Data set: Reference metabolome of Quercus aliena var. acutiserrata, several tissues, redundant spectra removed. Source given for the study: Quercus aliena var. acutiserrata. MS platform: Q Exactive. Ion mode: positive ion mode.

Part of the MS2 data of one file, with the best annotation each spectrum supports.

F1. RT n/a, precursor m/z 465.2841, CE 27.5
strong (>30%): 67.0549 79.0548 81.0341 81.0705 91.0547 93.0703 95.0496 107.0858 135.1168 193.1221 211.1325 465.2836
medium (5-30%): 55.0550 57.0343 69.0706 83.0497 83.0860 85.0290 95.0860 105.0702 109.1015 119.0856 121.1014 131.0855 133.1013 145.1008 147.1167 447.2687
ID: The ion is C26H41O7+. Confidence 0.96.
Assigned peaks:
- 55.0550: C4H7+
- 57.0343: C3H5O+
- 67.0549: C5H7+
- 69.0706: C5H9+
- 79.0548: C6H7+
- 81.0341: C5H5O+
- 81.0705: C6H9+
- 83.0497: C5H7O+
- 83.0860: C6H11+
- 85.0290: C4H5O2+
- 91.0547: C7H7+
- 93.0703: C7H9+
- 95.0496: C6H7O+
- 95.0860: C7H11+
- 105.0702: C8H9+
- 107.0858: C8H11+
- 109.1015: C8H13+
- 119.0856: C9H11+
- 121.1014: C9H13+
- 131.0855: C10H11+
- 133.1013: C10H13+
- 135.1168: C10H15+
- 145.1008: C11H13+
- 147.1167: C11H15+
- 193.1221: C12H17O2+
- 211.1325: C12H19O3+
- 465.2836: C26H41O7+ (precursor)

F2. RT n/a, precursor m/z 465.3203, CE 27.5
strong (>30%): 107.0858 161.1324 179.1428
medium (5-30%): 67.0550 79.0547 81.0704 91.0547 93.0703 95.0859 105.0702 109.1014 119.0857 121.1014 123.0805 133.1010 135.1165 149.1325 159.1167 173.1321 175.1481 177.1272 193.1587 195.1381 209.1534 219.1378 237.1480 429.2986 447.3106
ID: The ion is C27H45O6+. Confidence 0.98.
Assigned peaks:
- 67.0550: C5H7+
- 79.0547: C6H7+
- 81.0704: C6H9+
- 91.0547: C7H7+
- 93.0703: C7H9+
- 95.0859: C7H11+
- 105.0702: C8H9+
- 107.0858: C8H11+
- 109.1014: C8H13+
- 119.0857: C9H11+
- 121.1014: C9H13+
- 123.0805: C8H11O+
- 133.1010: C10H13+
- 135.1165: C10H15+
- 149.1325: C11H17+
- 159.1167: C12H15+
- 161.1324: C12H17+
- 173.1321: C13H17+
- 175.1481: C13H19+
- 177.1272: C12H17O+
- 179.1428: C12H19O+
- 193.1587: C13H21O+
- 195.1381: C12H19O2+
- 209.1534: C13H21O2+
- 219.1378: C14H19O2+
- 237.1480: C14H21O3+
- 447.3106: C27H43O5+ (loss of H2O)

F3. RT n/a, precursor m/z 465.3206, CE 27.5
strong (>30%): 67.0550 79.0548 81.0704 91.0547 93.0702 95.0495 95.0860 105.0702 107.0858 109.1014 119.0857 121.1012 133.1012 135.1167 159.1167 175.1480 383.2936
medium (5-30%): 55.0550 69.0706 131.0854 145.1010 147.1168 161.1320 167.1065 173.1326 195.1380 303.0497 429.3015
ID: The ion is C27H45O6+. Class: Steroids and steroid derivatives. Confidence 1.00.
Assigned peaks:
- 55.0550: C4H7+
- 67.0550: C5H7+
- 69.0706: C5H9+
- 79.0548: C6H7+
- 81.0704: C6H9+
- 91.0547: C7H7+
- 93.0702: C7H9+
- 95.0495: C6H7O+
- 95.0860: C7H11+
- 105.0702: C8H9+
- 107.0858: C8H11+
- 109.1014: C8H13+
- 119.0857: C9H11+
- 121.1012: C9H13+
- 131.0854: C10H11+
- 133.1012: C10H13+
- 135.1167: C10H15+
- 145.1010: C11H13+
- 147.1168: C11H15+
- 159.1167: C12H15+
- 161.1320: C12H17+
- 167.1065: C10H15O2+
- 173.1326: C13H17+
- 175.1480: C13H19+
- 195.1380: C12H19O2+
- 383.2936: C26H39O2+ (loss of CH6O4)
- 429.3015: C27H41O4+ (loss of 2 H2O)

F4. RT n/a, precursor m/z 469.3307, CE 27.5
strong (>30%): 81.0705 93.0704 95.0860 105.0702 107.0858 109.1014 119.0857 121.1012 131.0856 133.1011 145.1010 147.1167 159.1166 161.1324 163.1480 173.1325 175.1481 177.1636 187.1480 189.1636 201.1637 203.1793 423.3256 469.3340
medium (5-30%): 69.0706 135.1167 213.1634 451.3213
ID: The ion is C30H45O4+. Class: Prenol lipids. Confidence 1.00.
Assigned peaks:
- 69.0706: C5H9+
- 81.0705: C6H9+
- 93.0704: C7H9+
- 95.0860: C7H11+
- 105.0702: C8H9+
- 107.0858: C8H11+
- 109.1014: C8H13+
- 119.0857: C9H11+
- 121.1012: C9H13+
- 131.0856: C10H11+
- 133.1011: C10H13+
- 135.1167: C10H15+
- 145.1010: C11H13+
- 147.1167: C11H15+
- 159.1166: C12H15+
- 161.1324: C12H17+
- 163.1480: C12H19+
- 173.1325: C13H17+
- 175.1481: C13H19+
- 177.1636: C13H21+
- 187.1480: C14H19+
- 189.1636: C14H21+
- 201.1637: C15H21+
- 203.1793: C15H23+
- 213.1634: C16H21+
- 423.3256: C29H43O2+ (loss of CH2O2)
- 451.3213: C30H43O3+ (loss of H2O)
- 469.3340: C30H45O4+ (precursor)

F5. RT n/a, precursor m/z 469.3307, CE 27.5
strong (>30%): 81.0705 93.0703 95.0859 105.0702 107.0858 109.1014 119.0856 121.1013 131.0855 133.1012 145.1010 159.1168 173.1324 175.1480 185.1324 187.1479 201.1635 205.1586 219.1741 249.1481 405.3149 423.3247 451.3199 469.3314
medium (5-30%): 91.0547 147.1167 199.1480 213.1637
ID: C30H45O4+; most likely C30H44O4 as [M+H]+. No structure assigned. Class: Prenol lipids. Confidence 0.79.
Ranked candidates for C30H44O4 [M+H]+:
- CC1(C(=O)O)CCC2(C)CCC3(C)C(=C2C1)CC(=O)C1C2(C)CCC(=O)C(C)(C)C2CCC13C: 0.08
- CC1(C)CCC23CCC4(C)C(CCC5C6(C)CC(=O)C(=O)C(C)(C)C6CCC54C)C2C1OC3=O: 0.03
- none of these: 0.89
Assigned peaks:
- 81.0705: C6H9+
- 91.0547: C7H7+
- 93.0703: C7H9+
- 95.0859: C7H11+
- 105.0702: C8H9+
- 107.0858: C8H11+
- 109.1014: C8H13+
- 119.0856: C9H11+
- 121.1013: C9H13+
- 131.0855: C10H11+
- 133.1012: C10H13+
- 145.1010: C11H13+
- 147.1167: C11H15+
- 159.1168: C12H15+
- 173.1324: C13H17+
- 175.1480: C13H19+
- 185.1324: C14H17+
- 187.1479: C14H19+
- 199.1480: C15H19+
- 201.1635: C15H21+
- 205.1586: C14H21O+
- 213.1637: C16H21+
- 219.1741: C15H23O+
- 249.1481: C15H21O3+
- 405.3149: C29H41O+ (loss of CH2O2 + H2O)
- 423.3247: C29H43O2+ (loss of CH2O2)
- 451.3199: C30H43O3+ (loss of H2O)
- 469.3314: C30H45O4+ (precursor)
